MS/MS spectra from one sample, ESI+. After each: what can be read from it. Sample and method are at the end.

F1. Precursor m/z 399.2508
83.0862 29 C6H11+
95.0861 9
98.9847 19 H4O4P+
101.0965 38 C6H13O+
109.1018 6
121.1016 6
125.0000 7 C2H6O4P+
135.1169 6
143.0105 17 C2H8O5P+
199.0732 100 C6H16O5P+
255.2111 19
285.2567 7
299.1622 44 C12H28O6P+ loss of C6H12O
358.1509 13
Formula C18H39O7P, ion [M+H]+. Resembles Tri(butoxyethyl)phosphate (CCCCOCCOP(=O)(OCCOCCCC)OCCOCCCC) but not peak for peak; possibly an isomer. Class: Organic acids and derivatives > Organic phosphoric acids and derivatives. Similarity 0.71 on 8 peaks. tR 12.3 min.

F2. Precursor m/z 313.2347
71.0862 11 C5H11+
81.0704 8 C6H9+
83.0861 5 C6H11+
85.1018 8 C6H13+
95.0860 12 C7H11+
97.1015 4 C7H13+
107.0858 2 C8H11+
109.0648 2 C7H9O+
109.1016 8 C8H13+
121.1016 2 C9H13+ loss of C7H21NaO4
123.0412 2
123.1170 4 C9H15+ loss of C7H19NaO4
139.1115 2 C9H15O+ loss of C7H19NaO3
313.2347 100 C16H34NaO4+ precursor
C16H34NaO4+; most likely C16H34O4 as [M+Na]+. No structure assigned. Class: Organooxygen compounds. Another ion of the same compound would help confirm this. tR 12.4 min.

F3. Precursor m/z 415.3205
95.0860 11 C7H11+
107.0859 13 C8H11+
109.1015 11 C8H13+
119.0858 70 C9H11+
121.1014 17 C9H13+
125.0962 10 C8H13O+
133.1013 12 C10H13+
145.1011 11 C11H13+
147.1169 18 C11H15+
157.1012 33 C12H13+
159.1169 16 C12H15+
253.1950 61 C19H25+ loss of C8H18O3
271.2055 100 C19H27O+ loss of C8H16O2
415.3199 27 C27H43O3+ precursor
C27H43O3+; most likely C27H42O3 as [M+H]+. No structure assigned. tR 12.6 min.
Structure candidates for C27H42O3 [M+H]+, most likely first: Smilagenone, CC1CCC2(OC1)OC1CC3C4CCC5CC(=O)CCC5(C)C4CCC3(C)C1C2C (14%); CC1CCC2(OC1)OC1C(=O)C3C4CCC5CCCCC5(C)C4CCC3(C)C1C2C (6%); CC1CCC2(OC1)OC1CC3C4CC(O)C5CC=CCC5(C)C4CCC3(C)C1C2C (4%); CC1CCC2(OC1)OC1CC3C4CCC5CCCCC5(C)C4C(=O)CC3(C)C1C2C (4%); other (72%)

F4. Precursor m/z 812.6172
71.0736 1
86.0971 21 C5H12N+
98.9847 1
104.1074 2
125.0001 14 C2H6O4P+
184.0735 100 C5H15NO4P+
[M+H]+ of PC 38:3, C46H86NO8P (rule-based lipid annotation). tR 12.7 min.

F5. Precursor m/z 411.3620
81.0705 43 C6H9+
95.0861 51 C7H11+
107.0860 31 C8H11+
109.1015 35 C8H13+
119.0858 26 C9H11+
121.1016 31 C9H13+
133.1014 31 C10H13+
145.1014 31 C11H13+
147.1167 29 C11H15+
159.1169 44 C12H15+
253.1959 27 C19H25+ loss of C10H22O
271.2055 60 C19H27O+ loss of C10H20
393.3522 53 C29H45+ loss of H2O
411.3620 100 C29H47O+ precursor
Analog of Ergosterol (CC(C)C(C)C=CC(C)C1CCC2C3=CC=C4CC(O)CCC4(C)C3CCC21C); mass difference +14.0157, +CH2. That gives C29H46O ([M+H]+). Most simply one more CH2 (methylated form or homolog), position undetermined. The formula is firmer than the structure. tR 12.7 min.

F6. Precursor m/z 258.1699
81.0705 25 C6H9+ loss of C7H15NO4
83.0861 9 C6H11+ loss of C7H13NO4
95.0861 86 C7H11+ loss of C6H13NO4
97.1017 15 C7H13+ loss of C6H11NO4
105.0340 7 C7H5O+ loss of C6H19NO3
109.1016 30 C8H13+ loss of C5H11NO4
138.0551 25 C7H8NO2+ loss of C6H16O2
144.0444 12
151.1484 35 C11H19+ loss of C2H5NO4
169.1588 6 C11H21O+ loss of C2H3NO3
186.1853 100 C11H24NO+ loss of C2O3
194.1539 9 C12H20NO+ loss of CH2O2 + H2O
212.1646 41 C12H22NO2+ loss of CH2O2
258.1701 50 C13H24NO4+ precursor
C13H24NO4+; most likely C13H23NO4 as [M+H]+. No structure assigned. Class: Carboxylic acids and derivatives. tR 12.7 min.

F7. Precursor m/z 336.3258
81.0705 95 C6H9+
83.0861 63 C6H11+
93.0703 23 C7H9+
95.0860 87 C7H11+
97.1017 51 C7H13+
105.0704 20 C8H9+
109.1015 66 C8H13+
121.1015 37 C9H13+
123.1173 33 C9H15+
135.1174 29 C10H15+
149.1328 22 C11H17+ loss of C11H25NO
301.2891 48 C22H37+ loss of H2O + NH3
319.2998 100 C22H39O+ loss of NH3
336.3249 57 C22H42NO+ precursor
C22H42NO+; most likely C22H41NO as [M+H]+. No structure assigned. tR 12.8 min.

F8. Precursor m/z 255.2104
81.0705 12 C6H9+ loss of C13H18
95.0861 10 C7H11+ loss of C12H16
105.0700 7 C8H9+ loss of C11H18
107.0860 6 C8H11+ loss of C11H16
109.1016 10 C8H13+ loss of C11H14
121.1015 5 C9H13+ loss of C10H14
131.0855 6 C10H11+ loss of C9H16
133.1015 9 C10H13+ loss of C9H14
145.1014 13 C11H13+ loss of C8H14
147.1169 23 C11H15+ loss of C8H12
159.1169 37 C12H15+ loss of C7H12
161.1326 6 C12H17+ loss of C7H10
173.1326 17 C13H17+ loss of C6H10
255.2107 100 C19H27+ precursor
Ion formula C19H27+; adduct and structure open. Class: Steroids and steroid derivatives. tR 12.8 min.
Structure candidates for C19H30O2 [M+H-2H2O]+, most likely first: CC12C=CCC1C1C(O)CC3CC(O)CCC3(C)C1CC2 (10%); other (90%)

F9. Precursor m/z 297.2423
71.0863 39 C5H11+
81.0705 77 C6H9+
83.0862 27 C6H11+
93.0704 31 C7H9+
95.0860 61 C7H11+
97.1016 28 C7H13+
99.0808 26 C6H11O+ loss of C12H22O2
107.0859 25 C8H11+ loss of C10H22O3
109.1016 40 C8H13+ loss of C10H20O3
147.1171 23 C11H15+ loss of C7H18O3
183.1381 100 C11H19O2+ loss of C7H14O
261.2220 24 C18H29O+ loss of 2 H2O
279.2320 64 C18H31O2+ loss of H2O
297.2383 39
Ion formula C18H33O3+; adduct and structure open. tR 12.9 min.

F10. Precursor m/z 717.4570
81.0705 16 C6H9+
95.0862 17 C7H11+
107.0859 71 C8H11+
109.0651 19 C7H9O+
109.1015 19 C8H13+
119.0860 11 C9H11+
123.0807 41 C8H11O+
125.0963 100 C8H13O+
135.0806 18 C9H11O+
137.0963 10 C9H13O+
149.0962 93 C10H13O+
153.0912 31 C9H13O2+
171.1019 12 C9H15O3+
247.1690 20 C16H23O2+
Ion formula C41H65O10+; adduct and structure open. tR 13.0 min.

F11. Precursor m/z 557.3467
81.0704 14 C6H9+
93.0704 13 C7H9+
95.0861 20 C7H11+
107.0858 19 C8H11+
109.0651 15 C7H9O+
119.0858 100 C9H11+
121.1016 14 C9H13+
133.1011 12 C10H13+
145.1017 10 C11H13+
151.1117 10 C10H15O+
153.0552 17 C8H9O3+
159.1168 11 C12H15+
163.1120 12 C11H15O+
173.1328 11 C13H17+
Ion formula C33H49O7+; adduct and structure open. tR 13.1 min.

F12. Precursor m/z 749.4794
81.0705 15 C6H9+
93.0704 14 C7H9+
95.0861 16 C7H11+
107.0859 61 C8H11+
109.0653 19 C7H9O+
109.1015 28 C8H13+
123.0807 36 C8H11O+
125.0963 100 C8H13O+
133.1012 15 C10H13+
135.0806 23 C9H11O+
149.0961 94 C10H13O+
153.0914 31 C9H13O2+
171.1017 16 C9H15O3+
247.1693 18 C16H23O2+
Ion formula C42H69O11+; adduct and structure open. tR 13.1 min.

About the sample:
Acquired on: Q Exactive
Extract: methanol
Run type: medium control
Dataset: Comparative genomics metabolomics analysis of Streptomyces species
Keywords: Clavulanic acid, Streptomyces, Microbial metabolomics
